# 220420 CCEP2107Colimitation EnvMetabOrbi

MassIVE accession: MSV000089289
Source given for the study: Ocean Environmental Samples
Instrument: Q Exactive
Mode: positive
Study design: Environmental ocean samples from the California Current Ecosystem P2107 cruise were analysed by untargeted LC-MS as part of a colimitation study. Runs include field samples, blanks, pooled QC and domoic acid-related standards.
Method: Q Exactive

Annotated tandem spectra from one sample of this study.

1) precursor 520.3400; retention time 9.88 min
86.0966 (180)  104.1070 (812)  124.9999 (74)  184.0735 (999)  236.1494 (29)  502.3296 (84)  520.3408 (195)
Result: Fragments: 184.0735 C5H15NO4P+, 104.1070 C5H14NO+, 86.0966 C5H12N+. lysophosphatidylcholine; LPC 18:2; C26H50NO7P; [M+H]+.

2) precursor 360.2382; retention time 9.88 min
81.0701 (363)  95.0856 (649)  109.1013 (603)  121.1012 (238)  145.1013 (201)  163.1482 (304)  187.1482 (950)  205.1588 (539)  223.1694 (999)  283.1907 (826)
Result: Peaks explained: 283.1907 C16H27O4+, 223.1694 C14H23O2+, 187.1482 C14H19+, 109.1013 C8H13+, 95.0856 C7H11+, 81.0701 C6H9+. C18H34NO6+; most likely C18H30O6 as [M+NH4]+. No structure assigned.

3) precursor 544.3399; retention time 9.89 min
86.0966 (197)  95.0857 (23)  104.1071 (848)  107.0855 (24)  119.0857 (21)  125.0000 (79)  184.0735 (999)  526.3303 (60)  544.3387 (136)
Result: Lipid: LPC 20:4 (C28H50NO7P, [M+H]+).

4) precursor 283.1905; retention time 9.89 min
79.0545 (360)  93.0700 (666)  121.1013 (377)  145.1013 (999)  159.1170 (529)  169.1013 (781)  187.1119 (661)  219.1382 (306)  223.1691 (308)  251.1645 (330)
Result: Main product ions: 169.1013 C13H13+, 145.1013 C11H13+, 93.0700 C7H9+. Composition C16H27O4+; not identified further.

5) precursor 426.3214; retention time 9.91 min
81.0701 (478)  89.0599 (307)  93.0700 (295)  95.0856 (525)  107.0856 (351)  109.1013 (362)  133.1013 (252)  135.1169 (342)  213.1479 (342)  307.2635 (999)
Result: Fragment formulas: 307.2635 C20H35O2+, 95.0856 C7H11+, 81.0701 C6H9+. C24H44NO5+; most likely C24H40O5 as [M+NH4]+. No structure assigned.

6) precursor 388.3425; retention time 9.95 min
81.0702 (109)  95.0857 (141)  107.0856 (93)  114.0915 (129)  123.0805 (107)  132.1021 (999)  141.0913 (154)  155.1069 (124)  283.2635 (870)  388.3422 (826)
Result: Main product ions: 283.2635 C18H35O2+, 141.0913 C8H13O2+, 132.1021 C6H14NO2+. C22H46NO4+; most likely C22H45NO4 as [M+H]+. No structure assigned. Class: Fatty Acyls.
Ranked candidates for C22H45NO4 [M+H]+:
- 2-[bis(2-hydroxyethyl)amino]ethyl hexadecanoate, CCCCCCCCCCCCCCCC(=O)OCCN(CCO)CCO (0.43)
- not listed (0.57)

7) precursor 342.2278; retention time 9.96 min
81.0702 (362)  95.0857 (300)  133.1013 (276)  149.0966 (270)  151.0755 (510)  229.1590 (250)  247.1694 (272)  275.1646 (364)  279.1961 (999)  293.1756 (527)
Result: Main product ions: 293.1756 C17H25O4+, 279.1961 C17H27O3+, 275.1646 C17H23O3+, 151.0755 C9H11O2+. C18H32NO5+; most likely C18H28O5 as [M+NH4]+. No structure assigned.

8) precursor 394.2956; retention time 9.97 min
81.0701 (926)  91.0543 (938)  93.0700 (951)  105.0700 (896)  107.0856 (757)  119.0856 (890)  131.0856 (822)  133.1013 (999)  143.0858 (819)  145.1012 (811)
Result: Peaks explained: 133.1013 C10H13+, 93.0700 C7H9+, 91.0543 C7H7+. C23H40NO4+; most likely C23H36O4 as [M+NH4]+. No structure assigned.

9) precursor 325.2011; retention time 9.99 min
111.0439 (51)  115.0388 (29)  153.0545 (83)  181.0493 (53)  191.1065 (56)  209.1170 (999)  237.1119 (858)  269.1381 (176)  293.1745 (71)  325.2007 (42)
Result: Assigned ions: 237.1119 C13H17O4+, 209.1170 C12H17O3+. Ion formula probably C18H29O5+.

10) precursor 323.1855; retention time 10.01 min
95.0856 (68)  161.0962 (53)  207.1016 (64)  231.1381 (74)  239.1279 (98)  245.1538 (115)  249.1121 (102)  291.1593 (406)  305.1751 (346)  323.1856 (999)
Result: Fragments: 305.1751 C18H25O4+, 291.1593 C17H23O4+, 249.1121 C14H17O4+, 245.1538 C16H21O2+, 239.1279 C13H19O4+, 231.1381 C15H19O2+. C18H27O5+; most likely C18H26O5 as [M+H]+. No structure assigned.

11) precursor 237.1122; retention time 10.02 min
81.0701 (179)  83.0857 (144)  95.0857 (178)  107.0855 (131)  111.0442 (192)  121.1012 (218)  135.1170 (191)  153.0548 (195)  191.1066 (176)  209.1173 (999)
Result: Fragments: 209.1173 C12H17O3+, 121.1012 C9H13+. Composition C13H17O4+; not identified further.

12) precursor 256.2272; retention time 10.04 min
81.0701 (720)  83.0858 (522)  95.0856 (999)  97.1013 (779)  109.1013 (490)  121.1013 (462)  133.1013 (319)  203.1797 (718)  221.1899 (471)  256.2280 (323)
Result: Composition C15H30NO2+; not identified further.

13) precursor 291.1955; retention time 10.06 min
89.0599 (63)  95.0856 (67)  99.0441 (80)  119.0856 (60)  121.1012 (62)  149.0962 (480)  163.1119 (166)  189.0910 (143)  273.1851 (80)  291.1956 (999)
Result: Assigned ions: 273.1851 C18H25O2+, 189.0910 C12H13O2+, 163.1119 C11H15O+, 149.0962 C10H13O+, 99.0441 C5H7O2+, 95.0856 C7H11+. Composition C18H27O3+; not identified further.

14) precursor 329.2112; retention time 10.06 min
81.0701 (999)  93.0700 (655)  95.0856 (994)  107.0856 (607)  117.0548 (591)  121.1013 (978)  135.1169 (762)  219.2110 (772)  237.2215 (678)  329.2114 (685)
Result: Main product ions: 95.0856 C7H11+, 81.0701 C6H9+. Composition C21H29O3+; not identified further.

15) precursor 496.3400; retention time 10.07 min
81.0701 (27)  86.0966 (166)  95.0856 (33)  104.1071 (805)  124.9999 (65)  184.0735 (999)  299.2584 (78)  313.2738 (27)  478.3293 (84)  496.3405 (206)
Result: Main product ions: 184.0735 C5H15NO4P+, 104.1071 C5H14NO+, 86.0966 C5H12N+. lysophosphatidylcholine; LPC 16:0; C24H50NO7P; [M+H]+.

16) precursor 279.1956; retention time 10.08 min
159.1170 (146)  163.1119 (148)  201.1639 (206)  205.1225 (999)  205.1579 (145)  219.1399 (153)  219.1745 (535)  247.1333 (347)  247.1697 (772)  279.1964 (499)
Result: Peaks explained: 247.1697 C16H23O2+, 205.1225 C13H17O2+. Composition C17H27O3+; not identified further.

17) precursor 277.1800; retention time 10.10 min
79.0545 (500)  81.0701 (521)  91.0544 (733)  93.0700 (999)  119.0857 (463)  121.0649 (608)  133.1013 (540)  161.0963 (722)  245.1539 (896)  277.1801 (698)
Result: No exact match. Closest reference: 12,15-dihydroxy-7-methyl-8-oxabicyclo[11.3.0]hexadeca-2,10-dien-9-one, CC1CCCC=CC2CC(O)CC2C(O)C=CC(=O)O1 ([M+H-H2O]+ 263.1642), shifted by +14.0157 (+CH2). (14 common, 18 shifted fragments) That gives C17H25O3+. The scaffold is a hypothesis.

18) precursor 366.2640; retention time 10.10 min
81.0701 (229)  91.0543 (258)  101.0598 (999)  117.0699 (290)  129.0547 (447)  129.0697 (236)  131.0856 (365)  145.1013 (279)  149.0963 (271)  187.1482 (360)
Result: Main product ions: 129.0547 C6H9O3+, 101.0598 C5H9O2+. C21H36NO4+; most likely C21H32O4 as [M+NH4]+. No structure assigned.

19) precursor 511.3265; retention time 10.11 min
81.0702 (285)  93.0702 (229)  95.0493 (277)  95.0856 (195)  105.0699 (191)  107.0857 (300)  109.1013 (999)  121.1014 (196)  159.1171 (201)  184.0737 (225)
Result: Assigned ions: 109.1013 C8H13+, 107.0857 C8H11+. Composition C28H47O8+; not identified further.

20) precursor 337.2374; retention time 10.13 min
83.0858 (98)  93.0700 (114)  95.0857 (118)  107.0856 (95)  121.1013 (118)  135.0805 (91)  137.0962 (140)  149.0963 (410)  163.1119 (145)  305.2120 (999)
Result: Assigned ions: 305.2120 C19H29O3+, 163.1119 C11H15O+, 149.0963 C10H13O+, 137.0962 C9H13O+, 121.1013 C9H13+, 95.0857 C7H11+. C20H33O4+; most likely C20H32O4 as [M+H]+. No structure assigned.
